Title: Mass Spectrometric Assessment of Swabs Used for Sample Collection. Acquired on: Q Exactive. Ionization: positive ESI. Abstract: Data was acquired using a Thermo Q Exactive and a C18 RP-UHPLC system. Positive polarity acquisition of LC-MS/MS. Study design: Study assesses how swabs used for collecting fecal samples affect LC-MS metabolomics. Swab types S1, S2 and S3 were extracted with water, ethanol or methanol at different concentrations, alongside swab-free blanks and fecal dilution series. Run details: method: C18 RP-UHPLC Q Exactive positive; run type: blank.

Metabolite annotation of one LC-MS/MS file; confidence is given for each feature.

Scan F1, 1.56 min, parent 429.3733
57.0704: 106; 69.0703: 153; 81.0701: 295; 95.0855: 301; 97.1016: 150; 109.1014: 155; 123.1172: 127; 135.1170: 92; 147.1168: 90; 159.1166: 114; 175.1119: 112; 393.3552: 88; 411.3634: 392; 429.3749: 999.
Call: C29H49O2+; most likely C29H48O2 as [M+H]+. No structure assigned. Confidence 0.92.
Ranked candidates for C29H48O2 [M+H]+: CCC(CCC(C)C1CCC2C3C(=O)C=C4CC(O)CCC4(C)C3CCC12C)C(C)C: 46% | Stigmastane-3,6-dione, CCC(CCC(C)C1CCC2C3CC(=O)C4CC(=O)CCC4(C)C3CCC12C)C(C)C: 8% | CCC(CCC(C)C1CCC2C3C(C=O)=C4CC(O)CCC4(C)C3CCC12C)C(C)C: 4% | CCC(CCC(C)C1CCC2C3C(=O)C(=O)C4CCCCC4(C)C3CCC12C)C(C)C: 3% | something else: 39%
Fragment ions: 57.0704 C4H9+ | 69.0703 C5H9+ | 81.0701 C6H9+ | 95.0855 C7H11+ | 97.1016 C7H13+ | 109.1014 C8H13+ | 123.1172 C9H15+ | 135.1170 C10H15+ | 147.1168 C11H15+ | 159.1166 C12H15+ | 175.1119 C12H15O+ | 411.3634 C29H47O+ (loss of H2O) | 429.3749 C29H49O2+ (precursor)

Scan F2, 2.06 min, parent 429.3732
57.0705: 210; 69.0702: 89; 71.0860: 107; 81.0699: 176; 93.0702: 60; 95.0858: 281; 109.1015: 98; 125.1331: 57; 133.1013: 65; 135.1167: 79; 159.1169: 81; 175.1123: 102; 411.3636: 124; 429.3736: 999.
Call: Composition C29H49O2+; not identified further. Confidence 1.00.
Fragment ions: 57.0705 C4H9+ | 69.0702 C5H9+ | 71.0860 C5H11+ | 81.0699 C6H9+ | 93.0702 C7H9+ | 95.0858 C7H11+ | 109.1015 C8H13+ | 125.1331 C9H17+ | 133.1013 C10H13+ | 135.1167 C10H15+ | 159.1169 C12H15+ | 175.1123 C12H15O+ | 411.3636 C29H47O+ (loss of H2O) | 429.3736 C29H49O2+ (precursor)

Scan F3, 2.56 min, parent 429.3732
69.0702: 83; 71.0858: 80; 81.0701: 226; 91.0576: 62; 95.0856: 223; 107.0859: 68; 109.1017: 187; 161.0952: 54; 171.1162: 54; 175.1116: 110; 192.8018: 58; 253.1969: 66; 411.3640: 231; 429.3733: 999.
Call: Composition C29H49O2+; not identified further. Confidence 1.00.
Fragment ions: 69.0702 C5H9+ | 71.0858 C5H11+ | 81.0701 C6H9+ | 95.0856 C7H11+ | 107.0859 C8H11+ | 109.1017 C8H13+ | 171.1162 C13H15+ | 175.1116 C12H15O+ | 411.3640 C29H47O+ (loss of H2O) | 429.3733 C29H49O2+ (precursor)

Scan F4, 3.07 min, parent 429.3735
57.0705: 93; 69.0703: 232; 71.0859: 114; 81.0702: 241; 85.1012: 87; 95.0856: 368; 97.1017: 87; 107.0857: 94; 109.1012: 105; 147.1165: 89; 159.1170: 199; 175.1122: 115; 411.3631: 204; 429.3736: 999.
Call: C29H49O2+; most likely C29H48O2 as [M+H]+. No structure assigned. Confidence 0.93.
Ranked candidates for C29H48O2 [M+H]+: CCC(CCC(C)C1CCC2C3C(=O)C=C4CC(O)CCC4(C)C3CCC12C)C(C)C: 46% | Stigmastane-3,6-dione, CCC(CCC(C)C1CCC2C3CC(=O)C4CC(=O)CCC4(C)C3CCC12C)C(C)C: 8% | CCC(CCC(C)C1CCC2C3C(C=O)=C4CC(O)CCC4(C)C3CCC12C)C(C)C: 4% | CCC(CCC(C)C1CCC2C3C(=O)C(=O)C4CCCCC4(C)C3CCC12C)C(C)C: 3% | something else: 39%
Fragment ions: 57.0705 C4H9+ | 69.0703 C5H9+ | 71.0859 C5H11+ | 81.0702 C6H9+ | 85.1012 C6H13+ | 95.0856 C7H11+ | 97.1017 C7H13+ | 107.0857 C8H11+ | 109.1012 C8H13+ | 147.1165 C11H15+ | 159.1170 C12H15+ | 175.1122 C12H15O+ | 411.3631 C29H47O+ (loss of H2O) | 429.3736 C29H49O2+ (precursor)

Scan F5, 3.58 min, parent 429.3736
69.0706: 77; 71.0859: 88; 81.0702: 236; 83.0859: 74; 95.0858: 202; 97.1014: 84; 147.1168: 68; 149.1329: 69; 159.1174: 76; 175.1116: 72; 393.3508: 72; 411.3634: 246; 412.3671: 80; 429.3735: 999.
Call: C29H49O2+; most likely C29H48O2 as [M+H]+. No structure assigned. Confidence 0.94.
Ranked candidates for C29H48O2 [M+H]+: CCC(CCC(C)C1CCC2C3C(=O)C=C4CC(O)CCC4(C)C3CCC12C)C(C)C: 46% | Stigmastane-3,6-dione, CCC(CCC(C)C1CCC2C3CC(=O)C4CC(=O)CCC4(C)C3CCC12C)C(C)C: 8% | CCC(CCC(C)C1CCC2C3C(C=O)=C4CC(O)CCC4(C)C3CCC12C)C(C)C: 4% | CCC(CCC(C)C1CCC2C3C(=O)C(=O)C4CCCCC4(C)C3CCC12C)C(C)C: 3% | something else: 39%
Fragment ions: 69.0706 C5H9+ | 71.0859 C5H11+ | 81.0702 C6H9+ | 83.0859 C6H11+ | 95.0858 C7H11+ | 97.1014 C7H13+ | 147.1168 C11H15+ | 149.1329 C11H17+ | 159.1174 C12H15+ | 175.1116 C12H15O+ | 393.3508 C29H45+ (loss of 2 H2O) | 411.3634 C29H47O+ (loss of H2O) | 429.3735 C29H49O2+ (precursor)

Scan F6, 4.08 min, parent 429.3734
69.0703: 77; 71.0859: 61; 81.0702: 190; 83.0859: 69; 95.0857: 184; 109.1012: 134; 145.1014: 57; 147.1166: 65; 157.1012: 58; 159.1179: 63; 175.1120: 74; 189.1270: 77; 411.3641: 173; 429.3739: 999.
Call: Composition C29H49O2+; not identified further. Confidence 1.00.
Fragment ions: 69.0703 C5H9+ | 71.0859 C5H11+ | 81.0702 C6H9+ | 83.0859 C6H11+ | 95.0857 C7H11+ | 109.1012 C8H13+ | 145.1014 C11H13+ | 147.1166 C11H15+ | 157.1012 C12H13+ | 159.1179 C12H15+ | 175.1120 C12H15O+ | 189.1270 C13H17O+ | 411.3641 C29H47O+ (loss of H2O) | 429.3739 C29H49O2+ (precursor)

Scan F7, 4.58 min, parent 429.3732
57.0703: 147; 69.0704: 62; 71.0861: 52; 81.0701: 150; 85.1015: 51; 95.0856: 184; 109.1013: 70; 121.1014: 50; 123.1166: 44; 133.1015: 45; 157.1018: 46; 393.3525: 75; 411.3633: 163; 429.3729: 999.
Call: C29H49O2+; most likely C29H48O2 as [M+H]+. No structure assigned. Confidence 0.92.
Ranked candidates for C29H48O2 [M+H]+: CCC(CCC(C)C1CCC2C3C(=O)C=C4CC(O)CCC4(C)C3CCC12C)C(C)C: 46% | Stigmastane-3,6-dione, CCC(CCC(C)C1CCC2C3CC(=O)C4CC(=O)CCC4(C)C3CCC12C)C(C)C: 8% | CCC(CCC(C)C1CCC2C3C(C=O)=C4CC(O)CCC4(C)C3CCC12C)C(C)C: 4% | CCC(CCC(C)C1CCC2C3C(=O)C(=O)C4CCCCC4(C)C3CCC12C)C(C)C: 3% | something else: 39%
Fragment ions: 57.0703 C4H9+ | 69.0704 C5H9+ | 71.0861 C5H11+ | 81.0701 C6H9+ | 85.1015 C6H13+ | 95.0856 C7H11+ | 109.1013 C8H13+ | 121.1014 C9H13+ | 123.1166 C9H15+ | 133.1015 C10H13+ | 157.1018 C12H13+ | 393.3525 C29H45+ (loss of 2 H2O) | 411.3633 C29H47O+ (loss of H2O) | 429.3729 C29H49O2+ (precursor)

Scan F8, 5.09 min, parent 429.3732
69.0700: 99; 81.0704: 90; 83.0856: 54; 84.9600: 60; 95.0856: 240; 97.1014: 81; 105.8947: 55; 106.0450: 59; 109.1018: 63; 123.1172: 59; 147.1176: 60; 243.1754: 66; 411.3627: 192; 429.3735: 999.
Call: Composition C29H49O2+; not identified further. Confidence 0.99.
Fragment ions: 69.0700 C5H9+ | 81.0704 C6H9+ | 83.0856 C6H11+ | 95.0856 C7H11+ | 97.1014 C7H13+ | 109.1018 C8H13+ | 123.1172 C9H15+ | 147.1176 C11H15+ | 243.1754 C17H23O+ (loss of C12H26O) | 411.3627 C29H47O+ (loss of H2O) | 429.3735 C29H49O2+ (precursor)

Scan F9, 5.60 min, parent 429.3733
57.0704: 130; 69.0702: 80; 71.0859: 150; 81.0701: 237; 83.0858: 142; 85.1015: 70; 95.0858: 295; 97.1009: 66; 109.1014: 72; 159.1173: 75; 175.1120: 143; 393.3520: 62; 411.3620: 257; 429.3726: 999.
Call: C29H49O2+; most likely C29H48O2 as [M+H]+. No structure assigned. Confidence 0.94.
Ranked candidates for C29H48O2 [M+H]+: CCC(CCC(C)C1CCC2C3C(=O)C=C4CC(O)CCC4(C)C3CCC12C)C(C)C: 46% | Stigmastane-3,6-dione, CCC(CCC(C)C1CCC2C3CC(=O)C4CC(=O)CCC4(C)C3CCC12C)C(C)C: 8% | CCC(CCC(C)C1CCC2C3C(C=O)=C4CC(O)CCC4(C)C3CCC12C)C(C)C: 4% | CCC(CCC(C)C1CCC2C3C(=O)C(=O)C4CCCCC4(C)C3CCC12C)C(C)C: 3% | something else: 39%
Fragment ions: 57.0704 C4H9+ | 69.0702 C5H9+ | 71.0859 C5H11+ | 81.0701 C6H9+ | 83.0858 C6H11+ | 85.1015 C6H13+ | 95.0858 C7H11+ | 97.1009 C7H13+ | 109.1014 C8H13+ | 159.1173 C12H15+ | 175.1120 C12H15O+ | 393.3520 C29H45+ (loss of 2 H2O) | 411.3620 C29H47O+ (loss of H2O) | 429.3726 C29H49O2+ (precursor)

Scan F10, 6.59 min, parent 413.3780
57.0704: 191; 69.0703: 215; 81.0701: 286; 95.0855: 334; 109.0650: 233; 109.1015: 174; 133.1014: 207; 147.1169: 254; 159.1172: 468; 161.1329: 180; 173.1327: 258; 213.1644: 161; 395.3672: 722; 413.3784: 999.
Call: Composition C29H49O+; not identified further. Class: Steroids and steroid derivatives. Confidence 1.00.
Fragment ions: 57.0704 C4H9+ | 69.0703 C5H9+ | 81.0701 C6H9+ | 95.0855 C7H11+ | 109.0650 C7H9O+ | 109.1015 C8H13+ | 133.1014 C10H13+ | 147.1169 C11H15+ | 159.1172 C12H15+ | 161.1329 C12H17+ | 173.1327 C13H17+ | 213.1644 C16H21+ | 395.3672 C29H47+ (loss of H2O) | 413.3784 C29H49O+ (precursor)

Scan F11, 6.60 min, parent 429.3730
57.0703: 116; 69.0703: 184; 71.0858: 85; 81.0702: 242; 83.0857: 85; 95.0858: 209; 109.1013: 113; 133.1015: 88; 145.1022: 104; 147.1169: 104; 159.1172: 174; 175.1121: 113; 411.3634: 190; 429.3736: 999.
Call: C29H49O2+; most likely C29H48O2 as [M+H]+. No structure assigned. Confidence 0.95.
Ranked candidates for C29H48O2 [M+H]+: CCC(CCC(C)C1CCC2C3C(=O)C=C4CC(O)CCC4(C)C3CCC12C)C(C)C: 46% | Stigmastane-3,6-dione, CCC(CCC(C)C1CCC2C3CC(=O)C4CC(=O)CCC4(C)C3CCC12C)C(C)C: 8% | CCC(CCC(C)C1CCC2C3C(C=O)=C4CC(O)CCC4(C)C3CCC12C)C(C)C: 4% | CCC(CCC(C)C1CCC2C3C(=O)C(=O)C4CCCCC4(C)C3CCC12C)C(C)C: 3% | something else: 39%
Fragment ions: 57.0703 C4H9+ | 69.0703 C5H9+ | 71.0858 C5H11+ | 81.0702 C6H9+ | 83.0857 C6H11+ | 95.0858 C7H11+ | 109.1013 C8H13+ | 133.1015 C10H13+ | 145.1022 C11H13+ | 147.1169 C11H15+ | 159.1172 C12H15+ | 175.1121 C12H15O+ | 411.3634 C29H47O+ (loss of H2O) | 429.3736 C29H49O2+ (precursor)

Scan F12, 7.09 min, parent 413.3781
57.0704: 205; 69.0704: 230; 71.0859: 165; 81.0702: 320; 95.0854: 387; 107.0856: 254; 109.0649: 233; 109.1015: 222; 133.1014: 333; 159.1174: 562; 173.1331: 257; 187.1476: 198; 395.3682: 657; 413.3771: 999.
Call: Composition C29H49O+; not identified further. Confidence 1.00.
Fragment ions: 57.0704 C4H9+ | 69.0704 C5H9+ | 71.0859 C5H11+ | 81.0702 C6H9+ | 95.0854 C7H11+ | 107.0856 C8H11+ | 109.0649 C7H9O+ | 109.1015 C8H13+ | 133.1014 C10H13+ | 159.1174 C12H15+ | 173.1331 C13H17+ | 187.1476 C14H19+ | 395.3682 C29H47+ (loss of H2O) | 413.3771 C29H49O+ (precursor)

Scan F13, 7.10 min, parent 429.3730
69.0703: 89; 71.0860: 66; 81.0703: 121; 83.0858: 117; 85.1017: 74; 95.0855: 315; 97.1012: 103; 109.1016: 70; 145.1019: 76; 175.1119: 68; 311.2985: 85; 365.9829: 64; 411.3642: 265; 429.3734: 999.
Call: Composition C29H49O2+; not identified further. Confidence 1.00.
Fragment ions: 69.0703 C5H9+ | 71.0860 C5H11+ | 81.0703 C6H9+ | 83.0858 C6H11+ | 85.1017 C6H13+ | 95.0855 C7H11+ | 97.1012 C7H13+ | 109.1016 C8H13+ | 145.1019 C11H13+ | 175.1119 C12H15O+ | 411.3642 C29H47O+ (loss of H2O) | 429.3734 C29H49O2+ (precursor)

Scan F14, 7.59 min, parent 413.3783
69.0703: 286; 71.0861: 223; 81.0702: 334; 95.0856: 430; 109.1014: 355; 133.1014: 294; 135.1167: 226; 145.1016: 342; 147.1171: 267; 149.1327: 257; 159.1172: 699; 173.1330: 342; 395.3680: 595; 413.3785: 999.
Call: Composition C29H49O+; not identified further. Confidence 0.92.
Fragment ions: 69.0703 C5H9+ | 71.0861 C5H11+ | 81.0702 C6H9+ | 95.0856 C7H11+ | 109.1014 C8H13+ | 133.1014 C10H13+ | 135.1167 C10H15+ | 145.1016 C11H13+ | 147.1171 C11H15+ | 149.1327 C11H17+ | 159.1172 C12H15+ | 173.1330 C13H17+ | 395.3680 C29H47+ (loss of H2O) | 413.3785 C29H49O+ (precursor)

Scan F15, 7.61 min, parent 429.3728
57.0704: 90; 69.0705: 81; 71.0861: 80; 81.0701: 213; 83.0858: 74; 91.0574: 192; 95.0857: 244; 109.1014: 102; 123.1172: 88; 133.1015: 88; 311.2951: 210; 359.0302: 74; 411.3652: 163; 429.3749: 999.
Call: Composition C29H49O2+; not identified further. Confidence 1.00.
Fragment ions: 57.0704 C4H9+ | 69.0705 C5H9+ | 71.0861 C5H11+ | 81.0701 C6H9+ | 83.0858 C6H11+ | 95.0857 C7H11+ | 109.1014 C8H13+ | 123.1172 C9H15+ | 133.1015 C10H13+ | 311.2951 C20H39O2+ (loss of C9H10) | 429.3749 C29H49O2+ (precursor)

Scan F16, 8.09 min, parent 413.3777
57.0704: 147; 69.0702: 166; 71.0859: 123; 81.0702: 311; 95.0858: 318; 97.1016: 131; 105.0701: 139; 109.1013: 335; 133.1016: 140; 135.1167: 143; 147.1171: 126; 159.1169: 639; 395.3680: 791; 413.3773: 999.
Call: Composition C29H49O+; not identified further. Confidence 0.99.
Fragment ions: 57.0704 C4H9+ | 69.0702 C5H9+ | 71.0859 C5H11+ | 81.0702 C6H9+ | 95.0858 C7H11+ | 97.1016 C7H13+ | 105.0701 C8H9+ | 109.1013 C8H13+ | 133.1016 C10H13+ | 135.1167 C10H15+ | 147.1171 C11H15+ | 159.1169 C12H15+ | 395.3680 C29H47+ (loss of H2O) | 413.3773 C29H49O+ (precursor)

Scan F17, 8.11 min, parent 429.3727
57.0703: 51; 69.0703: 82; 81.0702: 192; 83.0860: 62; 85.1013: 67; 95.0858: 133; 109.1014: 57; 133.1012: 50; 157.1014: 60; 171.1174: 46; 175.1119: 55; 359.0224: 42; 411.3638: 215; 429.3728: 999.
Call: C29H49O2+; most likely C29H48O2 as [M+H]+. No structure assigned. Class: Steroids and steroid derivatives. Confidence 0.92.
Ranked candidates for C29H48O2 [M+H]+: CCC(CCC(C)C1CCC2C3C(=O)C=C4CC(O)CCC4(C)C3CCC12C)C(C)C: 46% | Stigmastane-3,6-dione, CCC(CCC(C)C1CCC2C3CC(=O)C4CC(=O)CCC4(C)C3CCC12C)C(C)C: 8% | CCC(CCC(C)C1CCC2C3C(C=O)=C4CC(O)CCC4(C)C3CCC12C)C(C)C: 4% | CCC(CCC(C)C1CCC2C3C(=O)C(=O)C4CCCCC4(C)C3CCC12C)C(C)C: 3% | something else: 39%
Fragment ions: 57.0703 C4H9+ | 69.0703 C5H9+ | 81.0702 C6H9+ | 83.0860 C6H11+ | 85.1013 C6H13+ | 95.0858 C7H11+ | 109.1014 C8H13+ | 133.1012 C10H13+ | 157.1014 C12H13+ | 171.1174 C13H15+ | 175.1119 C12H15O+ | 411.3638 C29H47O+ (loss of H2O) | 429.3728 C29H49O2+ (precursor)

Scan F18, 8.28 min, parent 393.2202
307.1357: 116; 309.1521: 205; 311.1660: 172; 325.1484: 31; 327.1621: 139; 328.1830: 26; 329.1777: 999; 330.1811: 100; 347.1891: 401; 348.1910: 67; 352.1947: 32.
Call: Unknown.

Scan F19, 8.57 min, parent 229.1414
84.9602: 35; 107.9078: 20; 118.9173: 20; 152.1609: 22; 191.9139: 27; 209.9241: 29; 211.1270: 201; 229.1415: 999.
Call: Not annotated.

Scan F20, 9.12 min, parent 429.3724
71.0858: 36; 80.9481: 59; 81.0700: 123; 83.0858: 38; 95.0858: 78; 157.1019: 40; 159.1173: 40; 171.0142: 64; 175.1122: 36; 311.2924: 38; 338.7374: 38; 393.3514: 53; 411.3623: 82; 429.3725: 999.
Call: Composition C29H49O2+; not identified further. Confidence 0.98.
Fragment ions: 71.0858 C5H11+ | 81.0700 C6H9+ | 83.0858 C6H11+ | 95.0858 C7H11+ | 157.1019 C12H13+ | 159.1173 C12H15+ | 175.1122 C12H15O+ | 393.3514 C29H45+ (loss of 2 H2O) | 411.3623 C29H47O+ (loss of H2O) | 429.3725 C29H49O2+ (precursor)
